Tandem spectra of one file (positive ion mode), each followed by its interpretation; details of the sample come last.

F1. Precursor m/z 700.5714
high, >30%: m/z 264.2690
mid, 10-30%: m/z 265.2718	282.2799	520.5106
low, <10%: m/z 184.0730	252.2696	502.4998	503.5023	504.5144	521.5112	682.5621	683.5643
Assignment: HexCer 18:1;O2/16:0, C40H77NO8, [M+H]+; hexosylceramide by its class-specific fragments. Double-bond positions are not determined. RT = 10.4 min.
Peak formulas, by exact mass: 252.2696: C17H34N+; 264.2690: C18H34N+; 282.2799: C18H36NO+; 502.4998: C34H64NO+; 520.5106: C34H66NO2+; 682.5621: C40H76NO7+ loss of H2O

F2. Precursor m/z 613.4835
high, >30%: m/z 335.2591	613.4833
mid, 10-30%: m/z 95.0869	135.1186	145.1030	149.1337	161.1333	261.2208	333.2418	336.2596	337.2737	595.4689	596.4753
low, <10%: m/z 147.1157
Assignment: Ion C39H65O5+, likely [M+H]+ of C39H64O5; structure open. Confidence 0.93. RT = 9.6 min.
Peak formulas, by exact mass: 161.1333: C12H17+; 261.2208: C18H29O+; 333.2418: C21H33O3+; 335.2591: C21H35O3+; 337.2737: C21H37O3+; 595.4689: C39H63O4+ loss of H2O; 613.4833: precursor

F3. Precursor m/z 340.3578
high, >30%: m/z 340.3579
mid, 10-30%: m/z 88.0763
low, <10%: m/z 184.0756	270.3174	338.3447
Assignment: Ion C22H46NO+, likely [M+H]+ of C22H45NO; structure open. Confidence 0.98. RT = 10.0 min.
Peak formulas, by exact mass: 88.0763: C4H10NO+; 340.3579: precursor
Candidates for C22H45NO [M+H]+, with the chance of each: N-octadecylbutanamide, CCCCCCCCCCCCCCCCCCNC(=O)CCC: 0.11; 4-octadecylmorpholine, CCCCCCCCCCCCCCCCCCN1CCOCC1: 0.06; 2-methyl-N-octadecylpropanamide, CCCCCCCCCCCCCCCCCCNC(=O)C(C)C: 0.03; none of these: 0.80

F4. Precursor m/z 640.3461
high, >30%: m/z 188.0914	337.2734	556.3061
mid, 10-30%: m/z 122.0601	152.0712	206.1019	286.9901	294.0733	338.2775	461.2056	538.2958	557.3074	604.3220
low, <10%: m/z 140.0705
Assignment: Ion C29H55NO12P+, likely [M+H]+ of C29H54NO12P; structure open. Confidence 0.97. RT = 6.6 min.
Peak formulas, by exact mass: 122.0601: C7H8NO+; 140.0705: C7H10NO2+; 152.0712: C8H10NO2+; 188.0914: C8H14NO4+; 206.1019: C8H16NO5+; 294.0733: C10H17NO7P+; 337.2734: C21H37O3+; 538.2958: C21H49NO12P+; 556.3061: C28H47NO8P+ loss of CH8O4; 604.3220: C29H51NO10P+ loss of 2 H2O
Candidates for C29H54NO12P [M+H]+, with the chance of each: CCCCCC=CCC=CCCCCCCCC(=O)OCC(O)COP(=O)(O)OCCNCC1(O)OCC(O)C(O)C1O: 0.44; CCCCCC=CCC=CCCCCCCCC(=O)OC(CO)COP(=O)(O)OCCNCC1(O)OCC(O)C(O)C1O: 0.27; Hexosyl LPE 18:2, CCCCCC=CCC=CCCCCCCCC(=O)OC(CO)COP(=O)(O)OCCNC1OC(CO)C(O)C(O)C1O: 0.06; none of these: 0.23

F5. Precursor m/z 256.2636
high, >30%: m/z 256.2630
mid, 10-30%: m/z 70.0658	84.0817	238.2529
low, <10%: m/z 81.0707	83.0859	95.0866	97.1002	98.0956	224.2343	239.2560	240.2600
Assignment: Ion C16H34NO+, likely [M+H]+ of C16H33NO; structure open. Confidence 0.98. RT = 9.2 min.
Peak formulas, by exact mass: 70.0658: C4H8N+; 81.0707: C6H9+; 83.0859: C6H11+; 84.0817: C5H10N+; 97.1002: C7H13+; 98.0956: C6H12N+; 238.2529: C16H32N+ loss of H2O; 256.2630: precursor

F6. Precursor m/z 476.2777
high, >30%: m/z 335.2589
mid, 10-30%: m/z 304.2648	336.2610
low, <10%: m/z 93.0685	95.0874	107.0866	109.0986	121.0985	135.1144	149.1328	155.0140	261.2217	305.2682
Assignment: Fragments are those of a lysophosphatidylethanolamine. Mass fits LPE 18:3, C23H42NO7P, as [M+H]+. RT = 6.5 min.
Peak formulas, by exact mass: 261.2217: C18H29O+; 304.2648: C20H34NO+; 335.2589: C21H35O3+

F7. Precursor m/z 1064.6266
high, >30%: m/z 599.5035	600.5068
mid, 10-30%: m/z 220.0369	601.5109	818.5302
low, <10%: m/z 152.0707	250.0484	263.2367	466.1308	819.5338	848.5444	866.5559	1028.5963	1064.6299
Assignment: No annotation. RT = 9.9 min

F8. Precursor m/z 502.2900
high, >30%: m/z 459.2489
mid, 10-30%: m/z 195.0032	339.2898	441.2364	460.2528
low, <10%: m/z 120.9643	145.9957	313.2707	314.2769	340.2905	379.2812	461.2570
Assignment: [M+Na]+ of LPE 18:1, C23H46NO7P; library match, given at the level the spectrum supports. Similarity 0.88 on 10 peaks. RT = 7.1 min.
Peak formulas, by exact mass: 195.0032: C3H9NaO6P+; 339.2898: C21H39O3+; 379.2812: C21H40NaO4+; 441.2364: C21H39NaO6P+ loss of C2H7NO; 459.2489: C21H41NaO7P+ loss of C2H5N

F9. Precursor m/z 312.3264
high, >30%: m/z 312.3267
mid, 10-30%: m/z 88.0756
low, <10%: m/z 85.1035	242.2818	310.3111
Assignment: Ion C20H42NO+, likely [M+H]+ of C20H41NO; structure open. Confidence 0.98. RT = 9.4 min.
Peak formulas, by exact mass: 88.0756: C4H10NO+; 312.3267: precursor
Candidates for C20H41NO [M+H]+, with the chance of each: N-hexadecylbutanamide, CCCCCCCCCCCCCCCCNC(=O)CCC: 0.15; N-hexadecyl-2-methylpropanamide, CCCCCCCCCCCCCCCCNC(=O)C(C)C: 0.06; 4-hexadecylmorpholine, CCCCCCCCCCCCCCCCN1CCOCC1: 0.04; none of these: 0.75

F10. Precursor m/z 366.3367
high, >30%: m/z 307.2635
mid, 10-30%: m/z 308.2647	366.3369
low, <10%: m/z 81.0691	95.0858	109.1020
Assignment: Ion C23H44NO2+, likely [M]+ of C23H44NO2; structure open. Confidence 0.91. RT = 7.4 min.
Peak formulas, by exact mass: 95.0858: C7H11+; 307.2635: C20H35O2+ loss of C3H9N; 366.3369: precursor

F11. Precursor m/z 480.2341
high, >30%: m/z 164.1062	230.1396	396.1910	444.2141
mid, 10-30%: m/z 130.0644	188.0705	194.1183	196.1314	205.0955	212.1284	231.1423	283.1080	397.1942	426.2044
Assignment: Ion C23H34N3O8+, likely [M+H]+ of C23H33N3O8; structure open. Likely class: Carboxylic acids and derivatives. Confidence 0.93. RT = 3.5 min.
Peak formulas, by exact mass: 130.0644: C9H8N+; 164.1062: C10H14NO+; 188.0705: C11H10NO2+; 194.1183: C11H16NO2+; 212.1284: C11H18NO3+; 230.1396: C11H20NO4+; 396.1910: C22H26N3O4+ loss of CH8O4; 426.2044: C23H28N3O5+ loss of 3 H2O; 444.2141: C23H30N3O6+ loss of 2 H2O
Candidates for C23H33N3O8 [M+H]+, with the chance of each: CC(C)CC(NCC(=O)C(O)C(O)C(O)CO)C(=O)NC(Cc1c[nH]c2ccccc12)C(=O)O (in silico): 0.15; CCC(C)C(NCC(=O)C(O)C(O)C(O)CO)C(=O)NC(Cc1c[nH]c2ccccc12)C(=O)O (in silico): 0.04; none of these: 0.81

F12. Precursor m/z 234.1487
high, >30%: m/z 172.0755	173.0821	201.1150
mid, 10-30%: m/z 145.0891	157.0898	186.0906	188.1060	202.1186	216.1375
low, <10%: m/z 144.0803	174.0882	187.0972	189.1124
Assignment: The ion is C14H20NO2+. Likely class: Indoles and derivatives. Confidence 1.00. RT = 4.0 min.
Peak formulas, by exact mass: 144.0803: C10H10N+ loss of C4H10O2; 145.0891: C10H11N+•; 172.0755: C11H10NO+ loss of C3H10O; 186.0906: C12H12NO+ loss of C2H8O; 188.1060: C12H14NO+ loss of C2H6O; 201.1150: C13H15NO+•; 216.1375: C14H18NO+ loss of H2O

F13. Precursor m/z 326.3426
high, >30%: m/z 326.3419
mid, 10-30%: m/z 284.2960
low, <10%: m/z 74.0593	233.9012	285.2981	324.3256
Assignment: Ion C21H44NO+, likely [M+H]+ of C21H43NO; structure open. Confidence 0.94. RT = 9.8 min.
Peak formulas, by exact mass: 74.0593: C3H8NO+; 284.2960: C18H38NO+ loss of C3H6; 326.3419: precursor

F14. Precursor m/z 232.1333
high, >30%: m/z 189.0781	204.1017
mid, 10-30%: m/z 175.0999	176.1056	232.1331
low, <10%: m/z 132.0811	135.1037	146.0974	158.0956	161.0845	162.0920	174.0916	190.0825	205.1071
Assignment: Ion C14H18NO2+, likely [M+H]+ of C14H17NO2; structure open. Confidence 0.71. RT = 5.2 min.
Peak formulas, by exact mass: 158.0956: C11H12N+ loss of C3H6O2; 162.0920: C10H12NO+ loss of C4H6O; 174.0916: C11H12NO+ loss of C3H6O; 175.0999: C11H13NO+•; 189.0781: C11H11NO2+•; 204.1017: C12H14NO2+ loss of C2H4; 232.1331: precursor
Candidates for C14H17NO2 [M+H]+, with the chance of each: 6-ethoxy-2,2,4-trimethylquinolin-8-one, CCOC1=CC(=O)C2=NC(C)(C)C=C(C)C2=C1: 0.17; none of these: 0.83

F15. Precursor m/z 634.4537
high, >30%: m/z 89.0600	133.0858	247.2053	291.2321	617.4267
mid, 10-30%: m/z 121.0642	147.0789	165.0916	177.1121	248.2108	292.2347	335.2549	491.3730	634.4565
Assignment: [M+NH4]+ of C33H60O10. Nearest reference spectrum Nonoxynol-9, CCCCCCCCCc1ccc(OCCOCCOCCOCCOCCOCCOCCOCCOCCO)cc1; the fit is partial, so an isomer is as likely. RT = 7.6 min.
Peak formulas, by exact mass: 89.0600: C4H9O2+; 121.0642: C8H9O+; 133.0858: C6H13O3+; 165.0916: C10H13O2+; 177.1121: C8H17O4+; 247.2053: C17H27O+; 291.2321: C19H31O2+; 617.4267: C33H61O10+ loss of NH3; 634.4565: precursor

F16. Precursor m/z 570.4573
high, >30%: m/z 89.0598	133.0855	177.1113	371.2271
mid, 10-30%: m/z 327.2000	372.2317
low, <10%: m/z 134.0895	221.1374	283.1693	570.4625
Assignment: Ion C29H64NO9+, likely [M+NH4]+ of C29H60O9; structure open. Confidence 0.94. RT = 8.1 min.
Peak formulas, by exact mass: 89.0598: C4H9O2+; 133.0855: C6H13O3+; 177.1113: C8H17O4+; 221.1374: C10H21O5+; 327.2000: C14H31O8+; 371.2271: C16H35O9+; 570.4625: precursor
Candidates for C29H60O9 [M+NH4]+, with the chance of each: CCCCCCCCCCCC(C)OCCOCCOCCOCCOCCOCCOCCOCCO: 0.26; CCCCCCCCCCCCCOCCOCCOCCOCCOCCOCCOCCOCCO: 0.14; CCCCCCCCCCC(CC)OCCOCCOCCOCCOCCOCCOCCOCCO (in silico): 0.04; CCCCCCC(CCCCCC)OCCOCCOCCOCCOCCOCCOCCOCCO (in silico): 0.03; none of these: 0.53

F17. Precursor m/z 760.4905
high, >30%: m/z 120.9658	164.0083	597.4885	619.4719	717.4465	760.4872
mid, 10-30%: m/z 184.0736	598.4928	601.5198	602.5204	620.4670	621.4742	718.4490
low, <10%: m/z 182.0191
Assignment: The ion is C41H72NNaO8P+. Confidence 0.98. RT = 10.1 min.
Peak formulas, by exact mass: 164.0083: C2H8NNaO4P+; 182.0191: C2H10NNaO5P+; 597.4885: C39H65O4+; 601.5198: C39H69O4+; 717.4465: C39H67NaO8P+ loss of C2H5N; 760.4872: precursor

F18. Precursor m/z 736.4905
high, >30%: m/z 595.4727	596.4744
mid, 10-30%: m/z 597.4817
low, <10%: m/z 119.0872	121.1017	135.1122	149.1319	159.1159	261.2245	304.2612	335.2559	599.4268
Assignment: phosphatidylethanolamine; PE 36:6; C41H70NO8P; [M+H]+. Only the total of carbons and double bonds is known. RT = 9.7 min.
Peak formulas, by exact mass: 595.4727: C39H63O4+

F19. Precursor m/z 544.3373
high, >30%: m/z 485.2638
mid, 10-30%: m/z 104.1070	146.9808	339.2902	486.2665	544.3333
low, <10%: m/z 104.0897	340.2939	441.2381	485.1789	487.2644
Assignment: Ion C26H52NNaO7P+, likely [M+Na]+ of C26H52NO7P; structure open. Confidence 0.98. RT = 7.2 min.
Peak formulas, by exact mass: 104.1070: C5H14NO+; 146.9808: C2H5NaO4P+; 339.2902: C21H39O3+; 441.2381: C21H39NaO6P+; 485.2638: C23H43NaO7P+ loss of C3H9N; 544.3333: precursor

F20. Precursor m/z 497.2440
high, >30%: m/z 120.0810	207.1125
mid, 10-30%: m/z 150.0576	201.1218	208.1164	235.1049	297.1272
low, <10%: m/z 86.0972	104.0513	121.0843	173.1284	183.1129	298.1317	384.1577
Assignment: Ion C23H37N4O6S+, likely [M+H]+ of C23H36N4O6S; structure open. Confidence 1.00. RT = 4.1 min.
Peak formulas, by exact mass: 86.0972: C5H12N+; 120.0810: C8H10N+; 150.0576: C5H12NO2S+; 173.1284: C8H17N2O2+; 183.1129: C9H15N2O2+; 207.1125: C11H15N2O2+; 297.1272: C14H21N2O3S+
Candidates for C23H36N4O6S [M+H]+, with the chance of each: CSCCC(NC(=O)C(Cc1ccccc1)NC(=O)C(CO)NC(=O)C(N)CC(C)C)C(=O)O (in silico): 0.17; CCC(C)C(N)C(=O)NC(CO)C(=O)NC(Cc1ccccc1)C(=O)NC(CCSC)C(=O)O (in silico): 0.06; none of these: 0.77

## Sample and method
Source given for the study: food metagenome
MS platform: maXis
Preparation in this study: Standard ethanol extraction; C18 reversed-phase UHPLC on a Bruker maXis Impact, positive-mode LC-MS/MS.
This injection: method: C18 RP-UHPLC, positive mode, maXis Impact; extract: ethanol
Project: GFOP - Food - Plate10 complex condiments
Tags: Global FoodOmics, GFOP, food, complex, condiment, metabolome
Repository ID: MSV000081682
